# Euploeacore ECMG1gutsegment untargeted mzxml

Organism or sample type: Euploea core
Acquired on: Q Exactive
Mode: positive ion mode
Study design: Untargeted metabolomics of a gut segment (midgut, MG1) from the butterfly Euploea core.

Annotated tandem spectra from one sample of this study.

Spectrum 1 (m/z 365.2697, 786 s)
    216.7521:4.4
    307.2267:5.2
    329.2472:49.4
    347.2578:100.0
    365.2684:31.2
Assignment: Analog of FA 18:3;O2; mass difference +54.0470, +C4H6. So [M+H]+ of C22H36O4. The formula is firmer than the structure.
Assigned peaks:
m/z 365.2684 C22H37O4+ (precursor)
m/z 347.2578 C22H35O3+ loss of H2O
m/z 329.2472 C22H33O2+ loss of 2 H2O

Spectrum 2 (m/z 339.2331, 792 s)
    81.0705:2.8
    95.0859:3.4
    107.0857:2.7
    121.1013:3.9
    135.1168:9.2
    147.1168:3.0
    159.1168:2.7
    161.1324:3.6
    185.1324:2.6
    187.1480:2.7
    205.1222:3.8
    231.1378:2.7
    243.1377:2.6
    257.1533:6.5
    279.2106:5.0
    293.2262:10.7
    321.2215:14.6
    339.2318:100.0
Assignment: The ion is C23H31O2+. Class: Steroids and steroid derivatives.
Assigned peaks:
m/z 339.2318 C23H31O2+ (precursor)
m/z 321.2215 C23H29O+ loss of H2O
m/z 293.2262 C22H29+ loss of CH2O2
m/z 279.2106 C21H27+ loss of C2H4O2
m/z 257.1533 C17H21O2+ loss of C6H10
m/z 243.1377 C16H19O2+ loss of C7H12
m/z 231.1378 C15H19O2+
m/z 205.1222 C13H17O2+
m/z 187.1480 C14H19+
m/z 185.1324 C14H17+
m/z 161.1324 C12H17+
m/z 159.1168 C12H15+
m/z 147.1168 C11H15+
m/z 135.1168 C10H15+
m/z 121.1013 C9H13+
m/z 107.0857 C8H11+
m/z 95.0859 C7H11+
m/z 81.0705 C6H9+

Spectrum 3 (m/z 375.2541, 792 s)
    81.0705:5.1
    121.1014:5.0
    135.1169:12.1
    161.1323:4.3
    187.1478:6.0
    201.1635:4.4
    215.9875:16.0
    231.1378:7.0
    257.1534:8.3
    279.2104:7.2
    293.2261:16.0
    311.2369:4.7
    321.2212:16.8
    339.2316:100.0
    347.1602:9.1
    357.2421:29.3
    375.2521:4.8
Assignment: C23H34O4, [M+H]+: Digitoxigenin or an isomer (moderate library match). CC12CCC(O)CC1CCC1C2CCC2(C)C(C3=CC(=O)OC3)CCC12O.
Assigned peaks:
m/z 375.2521 C23H35O4+ (precursor)
m/z 357.2421 C23H33O3+ loss of H2O
m/z 339.2316 C23H31O2+ loss of 2 H2O
m/z 321.2212 C23H29O+ loss of 3 H2O
m/z 293.2261 C22H29+ loss of CH6O4
m/z 279.2104 C21H27+ loss of C2H8O4
m/z 257.1534 C17H21O2+
m/z 231.1378 C15H19O2+
m/z 135.1169 C10H15+
m/z 121.1014 C9H13+

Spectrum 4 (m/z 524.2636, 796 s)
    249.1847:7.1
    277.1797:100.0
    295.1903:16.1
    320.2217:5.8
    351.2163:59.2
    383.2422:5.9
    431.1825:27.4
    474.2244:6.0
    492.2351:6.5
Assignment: The ion is C23H43NO10P+. This ion alone may not settle the call.
Assigned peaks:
m/z 492.2351 C22H39NO9P+ loss of CH4O
m/z 474.2244 C22H37NO8P+ loss of CH6O2
m/z 431.1825 C20H32O8P+ loss of C3H11NO2
m/z 383.2422 C21H35O6+
m/z 351.2163 C20H31O5+
m/z 320.2217 C19H30NO3+
m/z 295.1903 C17H27O4+
m/z 277.1797 C17H25O3+
m/z 249.1847 C16H25O2+

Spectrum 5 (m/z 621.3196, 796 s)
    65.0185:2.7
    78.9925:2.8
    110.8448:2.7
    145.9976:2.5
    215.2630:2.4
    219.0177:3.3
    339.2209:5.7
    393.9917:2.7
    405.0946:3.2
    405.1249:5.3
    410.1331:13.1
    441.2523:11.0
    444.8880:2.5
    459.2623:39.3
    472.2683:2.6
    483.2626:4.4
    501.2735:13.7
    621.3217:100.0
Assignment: Unassigned.

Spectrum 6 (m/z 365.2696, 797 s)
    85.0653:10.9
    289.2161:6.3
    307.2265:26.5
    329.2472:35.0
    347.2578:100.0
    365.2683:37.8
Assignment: The ion is C22H37O4+.
Assigned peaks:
m/z 365.2683 C22H37O4+ (precursor)
m/z 347.2578 C22H35O3+ loss of H2O
m/z 329.2472 C22H33O2+ loss of 2 H2O
m/z 307.2265 C19H31O3+ loss of C3H6O
m/z 289.2161 C19H29O2+ loss of C3H8O2
m/z 85.0653 C5H9O+

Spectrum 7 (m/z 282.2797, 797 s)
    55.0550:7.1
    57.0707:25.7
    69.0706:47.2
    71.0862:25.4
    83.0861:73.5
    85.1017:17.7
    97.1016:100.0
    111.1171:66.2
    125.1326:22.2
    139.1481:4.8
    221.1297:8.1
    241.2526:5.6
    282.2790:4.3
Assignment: The ion is C18H36NO+.
Assigned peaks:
m/z 282.2790 C18H36NO+ (precursor)
m/z 241.2526 C16H33O+ loss of C2H3N
m/z 139.1481 C10H19+
m/z 125.1326 C9H17+
m/z 111.1171 C8H15+
m/z 97.1016 C7H13+
m/z 85.1017 C6H13+
m/z 83.0861 C6H11+
m/z 71.0862 C5H11+
m/z 69.0706 C5H9+
m/z 57.0707 C4H9+
m/z 55.0550 C4H7+

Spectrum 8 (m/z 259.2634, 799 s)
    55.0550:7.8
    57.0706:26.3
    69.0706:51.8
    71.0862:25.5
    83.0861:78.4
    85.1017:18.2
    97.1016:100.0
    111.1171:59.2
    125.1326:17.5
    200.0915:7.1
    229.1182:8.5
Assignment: Ion C16H35O2+, likely [M+H]+ of C16H34O2; structure open. Class: Fatty Acyls.
Assigned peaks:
m/z 125.1326 C9H17+
m/z 111.1171 C8H15+
m/z 97.1016 C7H13+
m/z 85.1017 C6H13+
m/z 83.0861 C6H11+
m/z 71.0862 C5H11+
m/z 69.0706 C5H9+
m/z 57.0706 C4H9+
m/z 55.0550 C4H7+

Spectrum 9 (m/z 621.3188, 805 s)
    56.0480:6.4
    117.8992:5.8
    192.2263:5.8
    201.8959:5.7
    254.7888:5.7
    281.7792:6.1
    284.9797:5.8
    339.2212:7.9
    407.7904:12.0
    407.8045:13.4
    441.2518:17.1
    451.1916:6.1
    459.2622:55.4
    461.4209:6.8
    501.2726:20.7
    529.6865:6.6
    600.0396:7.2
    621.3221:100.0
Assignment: No annotation.

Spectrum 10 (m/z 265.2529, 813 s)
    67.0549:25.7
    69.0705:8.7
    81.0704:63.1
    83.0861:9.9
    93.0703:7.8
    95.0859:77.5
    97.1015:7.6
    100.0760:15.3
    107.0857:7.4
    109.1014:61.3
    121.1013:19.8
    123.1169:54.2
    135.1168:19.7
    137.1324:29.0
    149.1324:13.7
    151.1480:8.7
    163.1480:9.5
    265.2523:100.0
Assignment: The ion is C18H33O+.
Assigned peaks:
m/z 265.2523 C18H33O+ (precursor)
m/z 163.1480 C12H19+
m/z 151.1480 C11H19+
m/z 149.1324 C11H17+
m/z 137.1324 C10H17+
m/z 135.1168 C10H15+
m/z 123.1169 C9H15+
m/z 121.1013 C9H13+
m/z 109.1014 C8H13+
m/z 107.0857 C8H11+
m/z 97.1015 C7H13+
m/z 95.0859 C7H11+
m/z 93.0703 C7H9+
m/z 83.0861 C6H11+
m/z 81.0704 C6H9+
m/z 69.0705 C5H9+
m/z 67.0549 C5H7+

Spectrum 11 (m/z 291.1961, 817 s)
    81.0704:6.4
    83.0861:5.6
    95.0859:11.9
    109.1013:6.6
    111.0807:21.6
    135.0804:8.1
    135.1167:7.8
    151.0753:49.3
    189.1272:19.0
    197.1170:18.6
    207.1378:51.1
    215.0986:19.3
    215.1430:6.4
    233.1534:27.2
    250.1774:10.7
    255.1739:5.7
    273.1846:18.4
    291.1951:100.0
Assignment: The ion is C18H27O3+.
Assigned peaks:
m/z 291.1951 C18H27O3+ (precursor)
m/z 273.1846 C18H25O2+ loss of H2O
m/z 255.1739 C18H23O+ loss of 2 H2O
m/z 233.1534 C15H21O2+ loss of C3H6O
m/z 215.1430 C15H19O+ loss of C3H8O2
m/z 207.1378 C13H19O2+ loss of C5H8O
m/z 197.1170 C11H17O3+ loss of C7H10
m/z 189.1272 C13H17O+
m/z 151.0753 C9H11O2+
m/z 135.1167 C10H15+
m/z 135.0804 C9H11O+
m/z 111.0807 C7H11O+
m/z 109.1013 C8H13+
m/z 95.0859 C7H11+
m/z 83.0861 C6H11+
m/z 81.0704 C6H9+

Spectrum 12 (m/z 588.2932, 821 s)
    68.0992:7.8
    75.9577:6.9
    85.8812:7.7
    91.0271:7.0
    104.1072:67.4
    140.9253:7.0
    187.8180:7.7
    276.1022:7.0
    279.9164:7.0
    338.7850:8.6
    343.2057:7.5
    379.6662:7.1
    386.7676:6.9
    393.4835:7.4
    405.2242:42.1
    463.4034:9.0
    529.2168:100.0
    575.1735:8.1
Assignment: No annotation.

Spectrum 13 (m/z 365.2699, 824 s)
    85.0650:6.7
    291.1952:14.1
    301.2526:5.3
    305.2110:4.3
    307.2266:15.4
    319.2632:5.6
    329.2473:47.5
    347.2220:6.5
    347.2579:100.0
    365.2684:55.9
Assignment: The ion is C22H37O4+.
Assigned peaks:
m/z 365.2684 C22H37O4+ (precursor)
m/z 347.2579 C22H35O3+ loss of H2O
m/z 329.2473 C22H33O2+ loss of 2 H2O
m/z 319.2632 C21H35O2+ loss of CH2O2
m/z 307.2266 C19H31O3+ loss of C3H6O
m/z 305.2110 C19H29O3+ loss of C3H8O
m/z 301.2526 C21H33O+ loss of CH2O2 + H2O
m/z 291.1952 C18H27O3+ loss of C4H10O
m/z 85.0650 C5H9O+

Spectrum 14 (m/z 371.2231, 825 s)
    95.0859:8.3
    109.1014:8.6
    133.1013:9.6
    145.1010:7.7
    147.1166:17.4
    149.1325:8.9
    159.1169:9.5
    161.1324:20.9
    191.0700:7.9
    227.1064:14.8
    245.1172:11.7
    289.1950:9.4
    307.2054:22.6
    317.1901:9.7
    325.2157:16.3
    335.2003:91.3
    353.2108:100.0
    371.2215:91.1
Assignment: The ion is C23H31O4+.
Assigned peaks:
m/z 371.2215 C23H31O4+ (precursor)
m/z 353.2108 C23H29O3+ loss of H2O
m/z 335.2003 C23H27O2+ loss of 2 H2O
m/z 325.2157 C22H29O2+ loss of CH2O2
m/z 317.1901 C23H25O+ loss of 3 H2O
m/z 307.2054 C22H27O+ loss of CH2O2 + H2O
m/z 289.1950 C22H25+ loss of CH6O4
m/z 245.1172 C15H17O3+
m/z 227.1064 C15H15O2+
m/z 191.0700 C11H11O3+
m/z 161.1324 C12H17+
m/z 159.1169 C12H15+
m/z 149.1325 C11H17+
m/z 147.1166 C11H15+
m/z 145.1010 C11H13+
m/z 133.1013 C10H13+
m/z 109.1014 C8H13+
m/z 95.0859 C7H11+

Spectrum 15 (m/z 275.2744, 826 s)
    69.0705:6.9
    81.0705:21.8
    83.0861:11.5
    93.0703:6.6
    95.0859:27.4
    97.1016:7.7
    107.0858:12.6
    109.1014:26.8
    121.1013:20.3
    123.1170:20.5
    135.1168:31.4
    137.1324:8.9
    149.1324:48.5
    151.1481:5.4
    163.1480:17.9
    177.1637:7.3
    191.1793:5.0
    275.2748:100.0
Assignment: The ion is C20H35+.
Assigned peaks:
m/z 275.2748 C20H35+ (precursor)
m/z 191.1793 C14H23+ loss of C6H12
m/z 177.1637 C13H21+ loss of C7H14
m/z 163.1480 C12H19+
m/z 151.1481 C11H19+
m/z 149.1324 C11H17+
m/z 137.1324 C10H17+
m/z 135.1168 C10H15+
m/z 123.1170 C9H15+
m/z 121.1013 C9H13+
m/z 109.1014 C8H13+
m/z 107.0858 C8H11+
m/z 97.1016 C7H13+
m/z 95.0859 C7H11+
m/z 93.0703 C7H9+
m/z 83.0861 C6H11+
m/z 81.0705 C6H9+
m/z 69.0705 C5H9+

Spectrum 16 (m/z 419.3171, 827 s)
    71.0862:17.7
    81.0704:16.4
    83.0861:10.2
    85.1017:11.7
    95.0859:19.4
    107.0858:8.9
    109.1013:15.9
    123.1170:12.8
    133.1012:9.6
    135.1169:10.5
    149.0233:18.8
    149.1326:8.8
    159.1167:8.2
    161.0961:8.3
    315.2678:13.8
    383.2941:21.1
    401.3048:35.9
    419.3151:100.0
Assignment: The ion is C26H43O4+.
Assigned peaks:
m/z 419.3151 C26H43O4+ (precursor)
m/z 401.3048 C26H41O3+ loss of H2O
m/z 383.2941 C26H39O2+ loss of 2 H2O
m/z 315.2678 C22H35O+
m/z 161.0961 C11H13O+
m/z 159.1167 C12H15+
m/z 149.1326 C11H17+
m/z 149.0233 C8H5O3+
m/z 135.1169 C10H15+
m/z 133.1012 C10H13+
m/z 123.1170 C9H15+
m/z 109.1013 C8H13+
m/z 107.0858 C8H11+
m/z 95.0859 C7H11+
m/z 85.1017 C6H13+
m/z 83.0861 C6H11+
m/z 81.0704 C6H9+
m/z 71.0862 C5H11+

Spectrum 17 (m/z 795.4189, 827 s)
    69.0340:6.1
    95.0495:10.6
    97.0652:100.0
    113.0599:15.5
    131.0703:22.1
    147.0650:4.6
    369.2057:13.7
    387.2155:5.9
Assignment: Level 3: related to the [M+H]+ ion of Gitoxin, CC1OC(OC2C(O)CC(OC3C(O)CC(OC4CCC5(C)C(CCC6C5CCC5(C)C(C7=CC(=O)OC7)C(O)CC65O)C4)OC3C)OC2C)CC(O)C1O, with +O -H2 (+13.9793 Da). That gives C41H62O15 ([M+H]+). The scaffold is a hypothesis.
Assigned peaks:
m/z 387.2155 C23H31O5+
m/z 369.2057 C23H29O4+
m/z 147.0650 C6H11O4+
m/z 131.0703 C6H11O3+
m/z 113.0599 C6H9O2+
m/z 97.0652 C6H9O+
m/z 95.0495 C6H7O+
m/z 69.0340 C4H5O+

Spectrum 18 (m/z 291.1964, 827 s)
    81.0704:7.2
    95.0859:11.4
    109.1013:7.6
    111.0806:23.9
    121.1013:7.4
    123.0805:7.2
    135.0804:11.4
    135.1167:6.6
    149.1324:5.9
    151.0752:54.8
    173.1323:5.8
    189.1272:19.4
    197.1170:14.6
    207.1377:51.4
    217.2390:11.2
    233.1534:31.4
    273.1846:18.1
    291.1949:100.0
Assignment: The ion is C18H27O3+.
Assigned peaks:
m/z 291.1949 C18H27O3+ (precursor)
m/z 273.1846 C18H25O2+ loss of H2O
m/z 233.1534 C15H21O2+ loss of C3H6O
m/z 207.1377 C13H19O2+ loss of C5H8O
m/z 197.1170 C11H17O3+ loss of C7H10
m/z 189.1272 C13H17O+
m/z 173.1323 C13H17+
m/z 151.0752 C9H11O2+
m/z 149.1324 C11H17+
m/z 135.1167 C10H15+
m/z 135.0804 C9H11O+
m/z 123.0805 C8H11O+
m/z 121.1013 C9H13+
m/z 111.0806 C7H11O+
m/z 109.1013 C8H13+
m/z 95.0859 C7H11+
m/z 81.0704 C6H9+

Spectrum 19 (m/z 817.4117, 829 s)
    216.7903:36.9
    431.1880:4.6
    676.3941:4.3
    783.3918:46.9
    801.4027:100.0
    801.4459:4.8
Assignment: Unknown.

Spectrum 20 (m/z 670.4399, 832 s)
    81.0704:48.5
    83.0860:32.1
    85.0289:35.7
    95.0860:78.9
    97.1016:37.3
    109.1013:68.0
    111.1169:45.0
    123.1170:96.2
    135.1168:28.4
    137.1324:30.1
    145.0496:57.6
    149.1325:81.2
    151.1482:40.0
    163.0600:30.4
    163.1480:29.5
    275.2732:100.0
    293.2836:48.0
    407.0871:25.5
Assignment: Ion C32H64NO13+, likely [M+NH4]+ of C32H60O13; structure open.
Assigned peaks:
m/z 293.2836 C20H37O+
m/z 275.2732 C20H35+
m/z 163.1480 C12H19+
m/z 163.0600 C6H11O5+
m/z 151.1482 C11H19+
m/z 149.1325 C11H17+
m/z 145.0496 C6H9O4+
m/z 137.1324 C10H17+
m/z 135.1168 C10H15+
m/z 123.1170 C9H15+
m/z 111.1169 C8H15+
m/z 109.1013 C8H13+
m/z 97.1016 C7H13+
m/z 95.0860 C7H11+
m/z 85.0289 C4H5O2+
m/z 83.0860 C6H11+
m/z 81.0704 C6H9+

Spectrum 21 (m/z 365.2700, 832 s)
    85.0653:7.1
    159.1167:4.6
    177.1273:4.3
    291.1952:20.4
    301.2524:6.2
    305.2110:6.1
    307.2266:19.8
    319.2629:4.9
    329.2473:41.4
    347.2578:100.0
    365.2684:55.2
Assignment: The ion is C22H37O4+.
Assigned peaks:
m/z 365.2684 C22H37O4+ (precursor)
m/z 347.2578 C22H35O3+ loss of H2O
m/z 329.2473 C22H33O2+ loss of 2 H2O
m/z 319.2629 C21H35O2+ loss of CH2O2
m/z 307.2266 C19H31O3+ loss of C3H6O
m/z 305.2110 C19H29O3+ loss of C3H8O
m/z 301.2524 C21H33O+ loss of CH2O2 + H2O
m/z 291.1952 C18H27O3+ loss of C4H10O
m/z 177.1273 C12H17O+
m/z 159.1167 C12H15+
m/z 85.0653 C5H9O+

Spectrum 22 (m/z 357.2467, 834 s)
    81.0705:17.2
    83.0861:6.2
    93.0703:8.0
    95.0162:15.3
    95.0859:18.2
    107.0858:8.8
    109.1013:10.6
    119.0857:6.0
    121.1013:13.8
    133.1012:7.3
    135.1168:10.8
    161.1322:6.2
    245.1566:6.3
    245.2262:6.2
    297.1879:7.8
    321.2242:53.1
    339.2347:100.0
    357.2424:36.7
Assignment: Formula only (level 4): ion C20H37O3S+; adduct uncertain.
Assigned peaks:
m/z 357.2424 C20H37O3S+ (precursor)
m/z 339.2347 C20H35O2S+ loss of H2O
m/z 321.2242 C20H33OS+ loss of 2 H2O
m/z 297.1879 C17H29O2S+ loss of C3H8O
m/z 245.2262 C18H29+
m/z 245.1566 C13H25O2S+
m/z 161.1322 C12H17+
m/z 135.1168 C10H15+
m/z 133.1012 C10H13+
m/z 121.1013 C9H13+
m/z 119.0857 C9H11+
m/z 109.1013 C8H13+
m/z 107.0858 C8H11+
m/z 95.0859 C7H11+
m/z 95.0162 C2H7O2S+
m/z 93.0703 C7H9+
m/z 83.0861 C6H11+
m/z 81.0705 C6H9+

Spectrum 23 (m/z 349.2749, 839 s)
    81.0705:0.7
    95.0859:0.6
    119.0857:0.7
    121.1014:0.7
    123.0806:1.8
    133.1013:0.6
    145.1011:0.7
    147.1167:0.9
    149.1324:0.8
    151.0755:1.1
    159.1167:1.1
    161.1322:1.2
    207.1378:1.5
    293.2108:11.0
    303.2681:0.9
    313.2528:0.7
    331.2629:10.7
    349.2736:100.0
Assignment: The ion is C22H37O3+.
Assigned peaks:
m/z 349.2736 C22H37O3+ (precursor)
m/z 331.2629 C22H35O2+ loss of H2O
m/z 313.2528 C22H33O+ loss of 2 H2O
m/z 303.2681 C21H35O+ loss of CH2O2
m/z 293.2108 C18H29O3+ loss of C4H8
m/z 207.1378 C13H19O2+
m/z 161.1322 C12H17+
m/z 159.1167 C12H15+
m/z 151.0755 C9H11O2+
m/z 149.1324 C11H17+
m/z 147.1167 C11H15+
m/z 145.1011 C11H13+
m/z 133.1013 C10H13+
m/z 123.0806 C8H11O+
m/z 121.1014 C9H13+
m/z 119.0857 C9H11+
m/z 95.0859 C7H11+
m/z 81.0705 C6H9+

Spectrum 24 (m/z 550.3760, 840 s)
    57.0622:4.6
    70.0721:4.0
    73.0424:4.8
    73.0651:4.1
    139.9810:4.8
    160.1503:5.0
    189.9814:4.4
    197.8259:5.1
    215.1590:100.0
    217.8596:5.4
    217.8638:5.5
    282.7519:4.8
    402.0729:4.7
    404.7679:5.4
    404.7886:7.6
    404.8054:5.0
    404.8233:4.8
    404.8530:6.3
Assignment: Unknown.

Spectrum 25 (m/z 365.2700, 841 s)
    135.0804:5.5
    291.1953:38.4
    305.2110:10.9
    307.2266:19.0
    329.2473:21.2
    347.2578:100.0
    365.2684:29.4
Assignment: The ion is C22H37O4+.
Assigned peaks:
m/z 365.2684 C22H37O4+ (precursor)
m/z 347.2578 C22H35O3+ loss of H2O
m/z 329.2473 C22H33O2+ loss of 2 H2O
m/z 307.2266 C19H31O3+ loss of C3H6O
m/z 305.2110 C19H29O3+ loss of C3H8O
m/z 291.1953 C18H27O3+ loss of C4H10O
m/z 135.0804 C9H11O+

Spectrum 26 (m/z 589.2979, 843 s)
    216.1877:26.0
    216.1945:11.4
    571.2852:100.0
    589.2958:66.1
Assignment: Formula C27H35F3N10O2 ([M+H]+), rings plus double bonds: 14. No structure assigned.
Assigned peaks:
m/z 589.2958 C27H36F3N10O2+ (precursor)
m/z 571.2852 C27H34F3N10O+ loss of H2O
m/z 216.1877 C11H23FN3+

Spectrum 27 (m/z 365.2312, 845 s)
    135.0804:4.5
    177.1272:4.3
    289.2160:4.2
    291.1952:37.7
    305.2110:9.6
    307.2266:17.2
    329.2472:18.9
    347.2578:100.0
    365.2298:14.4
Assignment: Unassigned.

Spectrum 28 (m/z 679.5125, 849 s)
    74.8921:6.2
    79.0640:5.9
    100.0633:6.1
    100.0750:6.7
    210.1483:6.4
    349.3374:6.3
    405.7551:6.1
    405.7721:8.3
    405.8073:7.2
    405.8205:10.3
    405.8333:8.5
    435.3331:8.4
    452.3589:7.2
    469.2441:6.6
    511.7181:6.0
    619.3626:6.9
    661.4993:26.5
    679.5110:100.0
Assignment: Unassigned.

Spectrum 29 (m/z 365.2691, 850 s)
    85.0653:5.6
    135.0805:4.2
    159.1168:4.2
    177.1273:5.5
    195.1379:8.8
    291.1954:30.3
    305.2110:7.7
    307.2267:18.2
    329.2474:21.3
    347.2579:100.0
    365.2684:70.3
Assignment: The ion is C22H37O4+.
Assigned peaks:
m/z 365.2684 C22H37O4+ (precursor)
m/z 347.2579 C22H35O3+ loss of H2O
m/z 329.2474 C22H33O2+ loss of 2 H2O
m/z 307.2267 C19H31O3+ loss of C3H6O
m/z 305.2110 C19H29O3+ loss of C3H8O
m/z 291.1954 C18H27O3+ loss of C4H10O
m/z 195.1379 C12H19O2+
m/z 177.1273 C12H17O+
m/z 159.1168 C12H15+
m/z 135.0805 C9H11O+
m/z 85.0653 C5H9O+
